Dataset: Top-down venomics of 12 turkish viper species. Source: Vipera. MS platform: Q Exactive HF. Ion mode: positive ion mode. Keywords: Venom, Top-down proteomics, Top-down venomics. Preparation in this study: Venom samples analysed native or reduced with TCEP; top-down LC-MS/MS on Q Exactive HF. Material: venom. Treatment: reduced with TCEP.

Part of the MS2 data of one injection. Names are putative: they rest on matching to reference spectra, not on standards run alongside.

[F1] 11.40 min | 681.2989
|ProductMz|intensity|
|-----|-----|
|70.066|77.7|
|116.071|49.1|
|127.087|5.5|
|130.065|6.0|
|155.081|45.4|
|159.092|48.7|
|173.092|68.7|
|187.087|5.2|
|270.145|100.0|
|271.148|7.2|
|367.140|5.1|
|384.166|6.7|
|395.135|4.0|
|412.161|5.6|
Likely formula C32H40N8O9 ([M+H]+, ion C32H41N8O9+). Confidence 0.99.
Chance of each structure for C32H40N8O9 [M+H]+: NC(=O)CC(NC(=O)C1CCC(=O)N1)C(=O)NC(Cc1c[nH]c2ccccc12)C(=O)N1CCCC1C(=O)NCC(=O)N1CCCC1C(=O)O (in silico), p=21%; other, p=79%
Peaks: 187.087: C11H11N2O+; 173.092: C7H13N2O3+; 159.092: C10H11N2+; 155.081: C7H11N2O2+; 130.065: C9H8N+; 127.087: C6H11N2O+; 116.071: C5H10NO2+; 70.066: C4H8N+

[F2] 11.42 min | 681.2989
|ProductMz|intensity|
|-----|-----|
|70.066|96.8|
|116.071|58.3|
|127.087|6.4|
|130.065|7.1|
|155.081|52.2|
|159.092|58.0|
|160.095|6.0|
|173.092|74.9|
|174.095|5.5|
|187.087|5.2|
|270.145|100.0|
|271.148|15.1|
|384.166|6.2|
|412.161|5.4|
Likely formula C32H40N8O9 ([M+H]+, ion C32H41N8O9+). Confidence 0.99.
Chance of each structure for C32H40N8O9 [M+H]+: NC(=O)CC(NC(=O)C1CCC(=O)N1)C(=O)NC(Cc1c[nH]c2ccccc12)C(=O)N1CCCC1C(=O)NCC(=O)N1CCCC1C(=O)O (in silico), p=21%; other, p=79%
Peaks: 270.145: C12H20N3O4+; 187.087: C11H11N2O+; 173.092: C7H13N2O3+; 159.092: C10H11N2+; 155.081: C7H11N2O2+; 130.065: C9H8N+; 127.087: C6H11N2O+; 116.071: C5H10NO2+; 70.066: C4H8N+

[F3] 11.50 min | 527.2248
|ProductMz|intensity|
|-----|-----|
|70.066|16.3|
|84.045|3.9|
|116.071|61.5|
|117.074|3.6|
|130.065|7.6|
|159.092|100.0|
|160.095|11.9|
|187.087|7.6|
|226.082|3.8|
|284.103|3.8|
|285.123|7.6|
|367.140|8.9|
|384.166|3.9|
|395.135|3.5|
Likely formula C25H30N6O7 ([M+H]+, ion C25H31N6O7+). Confidence 0.99.
Chance of each structure for C25H30N6O7 [M+H]+: NC(=O)CC(NC(=O)C1CCC(=O)N1)C(=O)NC(Cc1c[nH]c2ccccc12)C(=O)N1CCCC1C(=O)O (in silico), p=21%; other, p=79%
Peaks: 367.140: C19H19N4O4+; 285.123: C16H17N2O3+; 187.087: C11H11N2O+; 159.092: C10H11N2+; 130.065: C9H8N+; 116.071: C5H10NO2+; 70.066: C4H8N+

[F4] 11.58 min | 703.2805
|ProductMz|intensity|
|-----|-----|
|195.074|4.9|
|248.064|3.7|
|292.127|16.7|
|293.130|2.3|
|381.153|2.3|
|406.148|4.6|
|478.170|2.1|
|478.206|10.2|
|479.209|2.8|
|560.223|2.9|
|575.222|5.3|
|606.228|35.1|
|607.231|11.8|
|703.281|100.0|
Likely formula C32H40N8O9 ([M+Na]+, ion C32H40N8NaO9+). Confidence 0.98.
Chance of each structure for C32H40N8O9 [M+Na]+: NC(=O)CC(NC(=O)C1CCC(=O)N1)C(=O)NC(Cc1c[nH]c2ccccc12)C(=O)N1CCCC1C(=O)NCC(=O)N1CCCC1C(=O)O (in silico), p=21%; other, p=79%
Peaks: 703.281: C32H40N8NaO9+ (precursor); 606.228: C27H33N7NaO8+ (C5H7NO lost); 560.223: C26H31N7NaO6+

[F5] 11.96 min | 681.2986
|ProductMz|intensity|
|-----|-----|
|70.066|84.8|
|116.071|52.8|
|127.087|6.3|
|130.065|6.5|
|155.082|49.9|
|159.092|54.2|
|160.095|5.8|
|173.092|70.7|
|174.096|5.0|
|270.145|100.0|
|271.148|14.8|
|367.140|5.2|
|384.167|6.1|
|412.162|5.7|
Likely formula C32H40N8O9 ([M+H]+, ion C32H41N8O9+). Confidence 0.99.
Chance of each structure for C32H40N8O9 [M+H]+: NC(=O)CC(NC(=O)C1CCC(=O)N1)C(=O)NC(Cc1c[nH]c2ccccc12)C(=O)N1CCCC1C(=O)NCC(=O)N1CCCC1C(=O)O (in silico), p=21%; other, p=79%
Peaks: 270.145: C12H20N3O4+; 173.092: C7H13N2O3+; 159.092: C10H11N2+; 155.082: C7H11N2O2+; 130.065: C9H8N+; 127.087: C6H11N2O+; 116.071: C5H10NO2+; 70.066: C4H8N+

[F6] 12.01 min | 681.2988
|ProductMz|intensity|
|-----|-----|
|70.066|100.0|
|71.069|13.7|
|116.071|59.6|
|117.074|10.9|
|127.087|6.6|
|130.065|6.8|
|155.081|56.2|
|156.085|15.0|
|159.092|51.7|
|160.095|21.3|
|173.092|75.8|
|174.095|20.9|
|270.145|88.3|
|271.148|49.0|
Likely formula C32H40N8O9 ([M+H]+, ion C32H41N8O9+). Likely class: Polypeptides. Confidence 0.99.
Chance of each structure for C32H40N8O9 [M+H]+: NC(=O)CC(NC(=O)C1CCC(=O)N1)C(=O)NC(Cc1c[nH]c2ccccc12)C(=O)N1CCCC1C(=O)NCC(=O)N1CCCC1C(=O)O (in silico), p=21%; other, p=79%
Peaks: 270.145: C12H20N3O4+; 173.092: C7H13N2O3+; 159.092: C10H11N2+; 155.081: C7H11N2O2+; 130.065: C9H8N+; 127.087: C6H11N2O+; 116.071: C5H10NO2+; 70.066: C4H8N+

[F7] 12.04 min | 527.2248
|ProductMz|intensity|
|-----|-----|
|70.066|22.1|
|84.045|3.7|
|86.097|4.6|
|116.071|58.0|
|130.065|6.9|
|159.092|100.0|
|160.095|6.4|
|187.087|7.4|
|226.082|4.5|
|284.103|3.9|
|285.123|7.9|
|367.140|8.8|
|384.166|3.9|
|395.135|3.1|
Likely formula C25H30N6O7 ([M+H]+, ion C25H31N6O7+). Confidence 0.99.
Chance of each structure for C25H30N6O7 [M+H]+: NC(=O)CC(NC(=O)C1CCC(=O)N1)C(=O)NC(Cc1c[nH]c2ccccc12)C(=O)N1CCCC1C(=O)O (in silico), p=21%; other, p=79%
Peaks: 367.140: C19H19N4O4+; 285.123: C16H17N2O3+; 226.082: C9H12N3O4+; 187.087: C11H11N2O+; 159.092: C10H11N2+; 130.065: C9H8N+; 116.071: C5H10NO2+; 86.097: C5H12N+; 70.066: C4H8N+

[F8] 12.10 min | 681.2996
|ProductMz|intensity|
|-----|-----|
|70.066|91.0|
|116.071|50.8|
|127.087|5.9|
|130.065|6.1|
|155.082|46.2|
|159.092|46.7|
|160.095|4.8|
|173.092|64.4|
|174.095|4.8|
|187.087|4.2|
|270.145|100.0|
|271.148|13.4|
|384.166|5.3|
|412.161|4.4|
Likely formula C32H40N8O9 ([M+H]+, ion C32H41N8O9+). Confidence 0.99.
Chance of each structure for C32H40N8O9 [M+H]+: NC(=O)CC(NC(=O)C1CCC(=O)N1)C(=O)NC(Cc1c[nH]c2ccccc12)C(=O)N1CCCC1C(=O)NCC(=O)N1CCCC1C(=O)O (in silico), p=21%; other, p=79%
Peaks: 270.145: C12H20N3O4+; 187.087: C11H11N2O+; 173.092: C7H13N2O3+; 159.092: C10H11N2+; 155.082: C7H11N2O2+; 130.065: C9H8N+; 127.087: C6H11N2O+; 116.071: C5H10NO2+; 70.066: C4H8N+

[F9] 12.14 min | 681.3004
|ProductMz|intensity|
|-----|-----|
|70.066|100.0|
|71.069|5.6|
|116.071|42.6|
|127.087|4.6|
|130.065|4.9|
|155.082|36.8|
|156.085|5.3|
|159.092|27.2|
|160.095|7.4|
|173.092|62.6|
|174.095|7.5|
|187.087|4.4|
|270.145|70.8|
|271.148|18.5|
Ion formula C32H41N8O9+; adduct and structure open. Likely class: Polypeptides. Confidence 0.99.
Peaks: 270.145: C12H20N3O4+; 187.087: C11H11N2O+; 173.092: C7H13N2O3+; 159.092: C10H11N2+; 155.082: C7H11N2O2+; 130.065: C9H8N+; 127.087: C6H11N2O+; 116.071: C5H10NO2+; 70.066: C4H8N+

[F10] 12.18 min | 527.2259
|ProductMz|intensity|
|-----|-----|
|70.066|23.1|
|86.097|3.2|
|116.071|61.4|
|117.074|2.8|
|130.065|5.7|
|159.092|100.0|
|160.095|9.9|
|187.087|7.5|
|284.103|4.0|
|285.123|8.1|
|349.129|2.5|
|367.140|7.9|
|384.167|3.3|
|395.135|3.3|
Likely formula C25H30N6O7 ([M+H]+, ion C25H31N6O7+). Confidence 0.99.
Chance of each structure for C25H30N6O7 [M+H]+: NC(=O)CC(NC(=O)C1CCC(=O)N1)C(=O)NC(Cc1c[nH]c2ccccc12)C(=O)N1CCCC1C(=O)O (in silico), p=21%; other, p=79%
Peaks: 367.140: C19H19N4O4+; 285.123: C16H17N2O3+; 187.087: C11H11N2O+; 159.092: C10H11N2+; 130.065: C9H8N+; 116.071: C5H10NO2+; 70.066: C4H8N+

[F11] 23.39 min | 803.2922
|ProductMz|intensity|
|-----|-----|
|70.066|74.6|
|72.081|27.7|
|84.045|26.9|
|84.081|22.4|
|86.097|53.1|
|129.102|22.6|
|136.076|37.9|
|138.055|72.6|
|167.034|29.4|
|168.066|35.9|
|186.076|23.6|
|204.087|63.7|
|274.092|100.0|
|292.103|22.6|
Ion formula C31H51N2O22+; adduct and structure open. Confidence 0.99.
Peaks: 292.103: C11H18NO8+; 274.092: C11H16NO7+; 204.087: C8H14NO5+; 186.076: C8H12NO4+; 168.066: C8H10NO3+; 167.034: C8H7O4+; 138.055: C7H8NO2+; 136.076: C8H10NO+; 129.102: C6H13N2O+; 86.097: C5H12N+; 84.081: C5H10N+; 84.045: C4H6NO+; 72.081: C4H10N+; 70.066: C4H8N+

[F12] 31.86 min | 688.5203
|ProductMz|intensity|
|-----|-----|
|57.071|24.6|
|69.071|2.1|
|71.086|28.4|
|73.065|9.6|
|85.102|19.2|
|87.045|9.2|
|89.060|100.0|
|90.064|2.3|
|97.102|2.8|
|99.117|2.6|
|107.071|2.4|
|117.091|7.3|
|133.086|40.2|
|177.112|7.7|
Likely formula C34H70O12 ([M+NH4]+, ion C34H74NO12+). Confidence 0.96.
Chance of each structure for C34H70O12 [M+NH4]+: CCCCCCCCCCCCOCCOCCOCCOCCOCCOCCOCCOCCOCCOCCOCCO, p=52%; other, p=48%
Peaks: 177.112: C8H17O4+; 133.086: C6H13O3+; 117.091: C6H13O2+; 89.060: C4H9O2+; 87.045: C4H7O2+; 85.102: C6H13+; 73.065: C4H9O+; 71.086: C5H11+; 57.071: C4H9+

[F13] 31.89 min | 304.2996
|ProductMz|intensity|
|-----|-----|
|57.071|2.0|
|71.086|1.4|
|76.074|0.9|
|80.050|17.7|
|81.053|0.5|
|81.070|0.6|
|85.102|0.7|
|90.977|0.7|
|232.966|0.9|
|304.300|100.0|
Cetylpyridinium, CCCCCCCCCCCCCCCC[n+]1ccccc1 or a close isomer (C21H38N, [M]+). Likely class: Pyridines and derivatives. Confidence 0.97.
Chance of each structure for C21H38N [M]+: Cetylpyridinium, CCCCCCCCCCCCCCCC[n+]1ccccc1, p=97%; other, p=3%
Peaks: 304.300: C21H38N+ (precursor); 85.102: C6H13+; 80.050: C5H6N+; 71.086: C5H11+; 57.071: C4H9+

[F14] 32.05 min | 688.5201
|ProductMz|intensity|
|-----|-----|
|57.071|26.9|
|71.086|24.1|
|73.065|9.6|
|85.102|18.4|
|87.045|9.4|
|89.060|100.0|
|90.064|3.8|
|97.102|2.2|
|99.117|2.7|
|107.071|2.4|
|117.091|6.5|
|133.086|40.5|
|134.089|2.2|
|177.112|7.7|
Likely formula C34H70O12 ([M+NH4]+, ion C34H74NO12+). Confidence 0.96.
Chance of each structure for C34H70O12 [M+NH4]+: CCCCCCCCCCCCOCCOCCOCCOCCOCCOCCOCCOCCOCCOCCOCCO, p=52%; other, p=48%
Peaks: 177.112: C8H17O4+; 133.086: C6H13O3+; 117.091: C6H13O2+; 89.060: C4H9O2+; 87.045: C4H7O2+; 85.102: C6H13+; 73.065: C4H9O+; 71.086: C5H11+; 57.071: C4H9+

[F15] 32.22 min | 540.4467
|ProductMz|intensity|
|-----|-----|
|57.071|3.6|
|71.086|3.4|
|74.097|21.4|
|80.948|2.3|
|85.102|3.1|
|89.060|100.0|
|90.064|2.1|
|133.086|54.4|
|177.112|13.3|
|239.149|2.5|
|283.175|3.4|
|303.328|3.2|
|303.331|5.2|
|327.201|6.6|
Ion formula C28H62NO8+; adduct and structure open. Likely class: Organooxygen compounds. Confidence 0.94.
Peaks: 327.201: C14H31O8+

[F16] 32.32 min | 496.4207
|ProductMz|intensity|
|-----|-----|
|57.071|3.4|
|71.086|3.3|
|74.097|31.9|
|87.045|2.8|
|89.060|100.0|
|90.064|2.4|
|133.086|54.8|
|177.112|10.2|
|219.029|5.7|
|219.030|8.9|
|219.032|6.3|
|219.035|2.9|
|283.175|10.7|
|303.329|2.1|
Ion formula C26H58NO7+; adduct and structure open. Confidence 0.96.
Peaks: 283.175: C12H27O7+

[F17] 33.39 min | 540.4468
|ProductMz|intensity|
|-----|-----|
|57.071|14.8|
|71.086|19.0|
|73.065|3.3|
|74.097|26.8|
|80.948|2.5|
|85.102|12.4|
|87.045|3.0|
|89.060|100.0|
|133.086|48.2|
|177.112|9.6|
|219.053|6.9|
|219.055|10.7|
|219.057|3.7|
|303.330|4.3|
Ion formula C28H62NO8+; adduct and structure open. Confidence 0.94.
Peaks: 85.102: C6H13+; 71.086: C5H11+; 57.071: C4H9+

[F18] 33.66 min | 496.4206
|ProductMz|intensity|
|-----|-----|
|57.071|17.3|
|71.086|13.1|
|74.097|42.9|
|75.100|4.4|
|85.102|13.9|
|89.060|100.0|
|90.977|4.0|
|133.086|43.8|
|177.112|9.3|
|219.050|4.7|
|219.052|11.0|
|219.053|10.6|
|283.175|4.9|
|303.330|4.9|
Ion formula C26H58NO7+; adduct and structure open. Likely class: Organooxygen compounds. Confidence 0.96.
Peaks: 283.175: C12H27O7+; 85.102: C6H13+; 71.086: C5H11+; 57.071: C4H9+

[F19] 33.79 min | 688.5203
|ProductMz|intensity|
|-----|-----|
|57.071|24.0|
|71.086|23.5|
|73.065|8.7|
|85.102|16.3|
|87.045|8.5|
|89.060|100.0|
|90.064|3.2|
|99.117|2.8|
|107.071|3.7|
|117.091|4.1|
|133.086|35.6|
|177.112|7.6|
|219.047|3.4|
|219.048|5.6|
Likely formula C34H70O12 ([M+NH4]+, ion C34H74NO12+). Confidence 0.96.
Chance of each structure for C34H70O12 [M+NH4]+: CCCCCCCCCCCCOCCOCCOCCOCCOCCOCCOCCOCCOCCOCCOCCO, p=30%; other, p=70%
Peaks: 177.112: C8H17O4+; 133.086: C6H13O3+; 117.091: C6H13O2+; 89.060: C4H9O2+; 87.045: C4H7O2+; 85.102: C6H13+; 73.065: C4H9O+; 71.086: C5H11+; 57.071: C4H9+

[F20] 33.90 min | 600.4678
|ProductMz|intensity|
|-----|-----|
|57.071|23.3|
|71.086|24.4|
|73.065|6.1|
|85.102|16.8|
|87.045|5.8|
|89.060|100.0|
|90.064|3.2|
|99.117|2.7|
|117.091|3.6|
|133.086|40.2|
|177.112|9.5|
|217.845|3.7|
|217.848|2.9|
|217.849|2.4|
Putatively Polidocanol (C30H62O10, [M+NH4]+): CCCCCCCCCCCCOCCOCCOCCOCCOCCOCCOCCOCCOCCO Chain isomers are possible.
Peaks: 177.112: C8H17O4+; 133.086: C6H13O3+; 117.091: C6H13O2+; 99.117: C7H15+; 89.060: C4H9O2+; 87.045: C4H7O2+; 85.102: C6H13+; 73.065: C4H9O+; 71.086: C5H11+; 57.071: C4H9+

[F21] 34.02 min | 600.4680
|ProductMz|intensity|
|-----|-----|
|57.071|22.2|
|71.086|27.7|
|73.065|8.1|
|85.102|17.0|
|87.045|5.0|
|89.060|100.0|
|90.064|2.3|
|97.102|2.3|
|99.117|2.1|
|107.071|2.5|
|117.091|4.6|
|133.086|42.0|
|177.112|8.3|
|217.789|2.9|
[M+NH4]+, C30H62O10, CCCCCCCCCCCCOCCOCCOCCOCCOCCOCCOCCOCCOCCO, Polidocanol [level 2] The spectrum does not place double bonds or branches.
Peaks: 177.112: C8H17O4+; 133.086: C6H13O3+; 117.091: C6H13O2+; 107.071: C4H11O3+; 99.117: C7H15+; 97.102: C7H13+; 89.060: C4H9O2+; 87.045: C4H7O2+; 85.102: C6H13+; 73.065: C4H9O+; 71.086: C5H11+; 57.071: C4H9+

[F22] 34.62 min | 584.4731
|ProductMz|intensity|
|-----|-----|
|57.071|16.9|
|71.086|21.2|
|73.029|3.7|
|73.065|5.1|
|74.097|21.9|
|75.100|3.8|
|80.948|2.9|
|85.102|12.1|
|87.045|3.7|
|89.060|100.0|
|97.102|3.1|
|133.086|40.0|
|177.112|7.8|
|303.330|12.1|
Ion formula C30H66NO9+; adduct and structure open. Confidence 1.00.
Peaks: 177.112: C8H17O4+; 133.086: C6H13O3+; 89.060: C4H9O2+; 85.102: C6H13+; 73.065: C4H9O+; 71.086: C5H11+; 57.071: C4H9+

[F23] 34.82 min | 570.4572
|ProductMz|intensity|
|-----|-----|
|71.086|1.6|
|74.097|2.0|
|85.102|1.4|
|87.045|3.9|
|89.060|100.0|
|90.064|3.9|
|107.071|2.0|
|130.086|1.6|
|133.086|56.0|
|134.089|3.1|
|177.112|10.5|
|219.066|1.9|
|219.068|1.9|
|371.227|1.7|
Likely formula C29H60O9 ([M+NH4]+, ion C29H64NO9+). Likely class: Organooxygen compounds. Confidence 0.96.
Chance of each structure for C29H60O9 [M+NH4]+: CCCCCCCCCCCC(C)OCCOCCOCCOCCOCCOCCOCCOCCO, p=26%; CCCCCCCCCCCCCOCCOCCOCCOCCOCCOCCOCCOCCO, p=14%; CCCCCCCCCCC(CC)OCCOCCOCCOCCOCCOCCOCCOCCO (in silico), p=4%; CCCCCCC(CCCCCC)OCCOCCOCCOCCOCCOCCOCCOCCO (in silico), p=3%; other, p=53%
Peaks: 177.112: C8H17O4+; 133.086: C6H13O3+; 89.060: C4H9O2+

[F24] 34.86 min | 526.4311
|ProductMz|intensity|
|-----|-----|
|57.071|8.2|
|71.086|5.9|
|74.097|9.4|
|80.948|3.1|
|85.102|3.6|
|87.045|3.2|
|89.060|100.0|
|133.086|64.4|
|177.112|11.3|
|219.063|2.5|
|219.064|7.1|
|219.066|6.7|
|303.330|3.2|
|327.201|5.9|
Likely formula C27H56O8 ([M+NH4]+, ion C27H60NO8+). Confidence 0.95.
Chance of each structure for C27H56O8 [M+NH4]+: CCCCCCCCCCCCCOCCOCCOCCOCCOCCOCCOCCO, p=19%; CCCCCCCCCCCC(C)OCCOCCOCCOCCOCCOCCOCCO (in silico), p=10%; other, p=71%
Peaks: 327.201: C14H31O8+; 71.086: C5H11+; 57.071: C4H9+

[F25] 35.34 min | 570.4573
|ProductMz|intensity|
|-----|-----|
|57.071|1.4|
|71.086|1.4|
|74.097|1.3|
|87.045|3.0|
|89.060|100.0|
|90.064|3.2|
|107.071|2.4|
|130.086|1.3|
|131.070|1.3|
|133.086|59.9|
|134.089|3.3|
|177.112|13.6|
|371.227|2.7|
Likely formula C29H60O9 ([M+NH4]+, ion C29H64NO9+). Confidence 0.96.
Chance of each structure for C29H60O9 [M+NH4]+: CCCCCCCCCCCC(C)OCCOCCOCCOCCOCCOCCOCCOCCO, p=26%; CCCCCCCCCCCCCOCCOCCOCCOCCOCCOCCOCCOCCO, p=14%; CCCCCCCCCCC(CC)OCCOCCOCCOCCOCCOCCOCCOCCO (in silico), p=4%; CCCCCCC(CCCCCC)OCCOCCOCCOCCOCCOCCOCCOCCO (in silico), p=3%; other, p=53%
Peaks: 177.112: C8H17O4+; 133.086: C6H13O3+; 89.060: C4H9O2+

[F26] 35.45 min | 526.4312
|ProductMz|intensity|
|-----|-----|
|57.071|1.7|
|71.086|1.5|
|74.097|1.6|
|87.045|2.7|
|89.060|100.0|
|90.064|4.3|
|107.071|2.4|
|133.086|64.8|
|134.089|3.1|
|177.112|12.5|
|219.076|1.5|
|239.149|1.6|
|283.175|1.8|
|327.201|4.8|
Likely formula C27H56O8 ([M+NH4]+, ion C27H60NO8+). Likely class: Organooxygen compounds. Confidence 0.97.
Chance of each structure for C27H56O8 [M+NH4]+: CCCCCCCCCCCCCOCCOCCOCCOCCOCCOCCOCCO, p=19%; CCCCCCCCCCCC(C)OCCOCCOCCOCCOCCOCCOCCO (in silico), p=10%; other, p=71%
Peaks: 327.201: C14H31O8+

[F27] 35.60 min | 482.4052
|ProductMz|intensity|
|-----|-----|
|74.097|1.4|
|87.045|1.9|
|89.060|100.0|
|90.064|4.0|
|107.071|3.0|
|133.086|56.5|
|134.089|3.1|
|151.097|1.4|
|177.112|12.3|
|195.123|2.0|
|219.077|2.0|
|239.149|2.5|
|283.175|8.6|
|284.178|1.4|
Likely formula C25H52O7 ([M+NH4]+, ion C25H56NO7+). Confidence 0.92.
Chance of each structure for C25H52O7 [M+NH4]+: CCCCCCCCCCCCCOCCOCCOCCOCCOCCOCCO, p=21%; CCCCCCCCCCCC(C)OCCOCCOCCOCCOCCOCCO (in silico), p=12%; CC(C)CCCCCCCCCCOCCOCCOCCOCCOCCOCCO, p=3%; other, p=64%
Peaks: 283.175: C12H27O7+

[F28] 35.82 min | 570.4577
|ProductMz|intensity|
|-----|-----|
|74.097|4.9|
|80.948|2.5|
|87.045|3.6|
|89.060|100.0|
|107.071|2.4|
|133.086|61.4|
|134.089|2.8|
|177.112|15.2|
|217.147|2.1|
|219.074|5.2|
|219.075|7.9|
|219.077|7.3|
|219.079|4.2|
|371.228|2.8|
Likely formula C29H60O9 ([M+NH4]+, ion C29H64NO9+). Confidence 0.94.
Chance of each structure for C29H60O9 [M+NH4]+: CCCCCCCCCCCC(C)OCCOCCOCCOCCOCCOCCOCCOCCO, p=26%; CCCCCCCCCCCCCOCCOCCOCCOCCOCCOCCOCCOCCO, p=14%; CCCCCCCCCCC(CC)OCCOCCOCCOCCOCCOCCOCCOCCO (in silico), p=4%; CCCCCCC(CCCCCC)OCCOCCOCCOCCOCCOCCOCCOCCO (in silico), p=3%; other, p=53%
Peaks: 177.112: C8H17O4+; 133.086: C6H13O3+; 89.060: C4H9O2+

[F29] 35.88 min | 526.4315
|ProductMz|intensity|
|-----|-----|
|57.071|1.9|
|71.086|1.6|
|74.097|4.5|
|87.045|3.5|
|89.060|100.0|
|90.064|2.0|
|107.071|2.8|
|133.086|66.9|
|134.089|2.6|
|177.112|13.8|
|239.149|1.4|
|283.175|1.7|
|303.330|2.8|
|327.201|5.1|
Likely formula C27H56O8 ([M+NH4]+, ion C27H60NO8+). Confidence 0.98.
Chance of each structure for C27H56O8 [M+NH4]+: CCCCCCCCCCCCCOCCOCCOCCOCCOCCOCCOCCO, p=19%; CCCCCCCCCCCC(C)OCCOCCOCCOCCOCCOCCOCCO (in silico), p=10%; other, p=71%
Peaks: 327.201: C14H31O8+

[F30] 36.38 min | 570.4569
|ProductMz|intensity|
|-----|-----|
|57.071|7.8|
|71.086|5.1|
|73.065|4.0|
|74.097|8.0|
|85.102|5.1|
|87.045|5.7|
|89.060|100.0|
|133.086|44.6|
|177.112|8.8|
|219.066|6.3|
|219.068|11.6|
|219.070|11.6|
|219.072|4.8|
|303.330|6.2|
Likely formula C29H60O9 ([M+NH4]+, ion C29H64NO9+). Likely class: Organooxygen compounds. Confidence 0.91.
Chance of each structure for C29H60O9 [M+NH4]+: CCCCCCCCCCCC(C)OCCOCCOCCOCCOCCOCCOCCOCCO, p=26%; CCCCCCCCCCCCCOCCOCCOCCOCCOCCOCCOCCOCCO, p=14%; CCCCCCCCCCC(CC)OCCOCCOCCOCCOCCOCCOCCOCCO (in silico), p=4%; CCCCCCC(CCCCCC)OCCOCCOCCOCCOCCOCCOCCOCCO (in silico), p=3%; other, p=53%
Peaks: 177.112: C8H17O4+; 133.086: C6H13O3+; 89.060: C4H9O2+; 87.045: C4H7O2+; 85.102: C6H13+; 71.086: C5H11+; 57.071: C4H9+
